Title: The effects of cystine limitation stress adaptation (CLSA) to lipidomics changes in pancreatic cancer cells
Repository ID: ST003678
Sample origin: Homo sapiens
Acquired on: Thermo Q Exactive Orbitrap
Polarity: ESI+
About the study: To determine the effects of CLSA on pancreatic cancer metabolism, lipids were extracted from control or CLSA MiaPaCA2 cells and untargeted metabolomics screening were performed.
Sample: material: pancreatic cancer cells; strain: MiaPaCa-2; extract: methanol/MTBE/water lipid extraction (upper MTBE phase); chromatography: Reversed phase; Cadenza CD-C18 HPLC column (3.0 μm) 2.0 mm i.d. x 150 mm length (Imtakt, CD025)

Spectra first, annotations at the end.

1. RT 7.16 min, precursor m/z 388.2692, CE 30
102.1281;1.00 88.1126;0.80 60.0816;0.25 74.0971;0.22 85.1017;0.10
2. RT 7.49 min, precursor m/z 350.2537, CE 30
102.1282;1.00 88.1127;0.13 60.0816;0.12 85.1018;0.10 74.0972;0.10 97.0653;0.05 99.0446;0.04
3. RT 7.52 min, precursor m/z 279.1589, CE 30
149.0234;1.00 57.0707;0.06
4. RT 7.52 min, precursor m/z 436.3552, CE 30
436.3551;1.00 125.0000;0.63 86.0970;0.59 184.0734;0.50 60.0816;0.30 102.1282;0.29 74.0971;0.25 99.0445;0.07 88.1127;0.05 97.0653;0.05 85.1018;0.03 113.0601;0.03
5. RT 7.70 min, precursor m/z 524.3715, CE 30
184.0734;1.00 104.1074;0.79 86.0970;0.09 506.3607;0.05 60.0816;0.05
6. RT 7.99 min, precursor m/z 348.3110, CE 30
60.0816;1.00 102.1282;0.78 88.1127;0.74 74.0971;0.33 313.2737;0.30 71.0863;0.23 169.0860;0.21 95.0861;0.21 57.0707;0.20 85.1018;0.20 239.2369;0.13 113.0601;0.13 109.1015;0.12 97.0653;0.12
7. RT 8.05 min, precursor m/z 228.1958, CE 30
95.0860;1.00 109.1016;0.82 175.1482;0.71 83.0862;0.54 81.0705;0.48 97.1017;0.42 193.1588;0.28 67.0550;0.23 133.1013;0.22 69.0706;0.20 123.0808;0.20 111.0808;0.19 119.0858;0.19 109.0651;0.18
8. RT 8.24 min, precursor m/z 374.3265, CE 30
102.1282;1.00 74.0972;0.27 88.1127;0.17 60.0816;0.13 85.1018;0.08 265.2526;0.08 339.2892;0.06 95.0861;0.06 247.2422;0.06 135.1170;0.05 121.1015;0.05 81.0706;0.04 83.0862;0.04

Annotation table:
1 (388.2692): Tentative composition C20H38NO6+. Confidence 0.81.
Peaks: 85.1017 = C6H13+
2 (350.2537): Tentative composition C17H36NO6+.
Peaks: 85.1018 = C6H13+; 97.0653 = C6H9O+; 99.0446 = C5H7O2+
3 (279.1589): Ion formula C16H23O4+; adduct and structure open. Confidence 1.00.
Peaks: 57.0707 = C4H9+; 149.0234 = C8H5O3+
4 (436.3552): Level 3: related to the [M]+ ion of Miltefosine, CCCCCCCCCCCCCCCCOP(=O)(O)OCC[N+](C)(C)C, with +C2H4 (+28.0313 Da). 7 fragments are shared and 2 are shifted. That gives C23H51NO4P+. Probably C2H4 more (chain two carbons longer, or two methyls); the site is not known. The formula is firmer than the structure.
Peaks: 60.0816 = C3H10N+; 85.1018 = C6H13+; 86.0970 = C5H12N+; 88.1127 = C5H14N+; 125.0000 = C2H6O4P+; 184.0734 = C5H15NO4P+; 436.3551 = C23H51NO4P+ precursor
5 (524.3715): [M+H]+ of LPC 18:0, C26H54NO7P (rule-based lipid annotation).
Peaks: 60.0816 = C3H10N+; 86.0970 = C5H12N+; 104.1074 = C5H14NO+; 184.0734 = C5H15NO4P+; 506.3607 = C26H53NO6P+ (loss of H2O)
6 (348.3110): Ion formula C19H42NO4+; adduct and structure open. Confidence 1.00.
Peaks: 57.0707 = C4H9+; 71.0863 = C5H11+; 85.1018 = C6H13+; 95.0861 = C7H11+; 97.0653 = C6H9O+; 109.1015 = C8H13+; 113.0601 = C6H9O2+; 239.2369 = C16H31O+; 313.2737 = C19H37O3+ (loss of H2O + NH3)
7 (228.1958): Ion formula C13H26NO2+; adduct and structure open. Confidence 1.00.
Peaks: 67.0550 = C5H7+; 69.0706 = C5H9+; 81.0705 = C6H9+; 83.0862 = C6H11+; 95.0860 = C7H11+; 97.1017 = C7H13+; 109.0651 = C7H9O+; 109.1016 = C8H13+; 111.0808 = C7H11O+; 119.0858 = C9H11+; 123.0808 = C8H11O+; 133.1013 = C10H13+ (loss of C3H13NO2); 175.1482 = C13H19+ (loss of 2 H2O + NH3); 193.1588 = C13H21O+ (loss of H2O + NH3)
8 (374.3265): Ion formula C21H44NO4+; adduct and structure open.
Peaks: 81.0706 = C6H9+; 83.0862 = C6H11+; 85.1018 = C6H13+; 95.0861 = C7H11+; 121.1015 = C9H13+; 135.1170 = C10H15+; 247.2422 = C18H31+; 265.2526 = C18H33O+; 339.2892 = C21H39O3+ (loss of H2O + NH3)
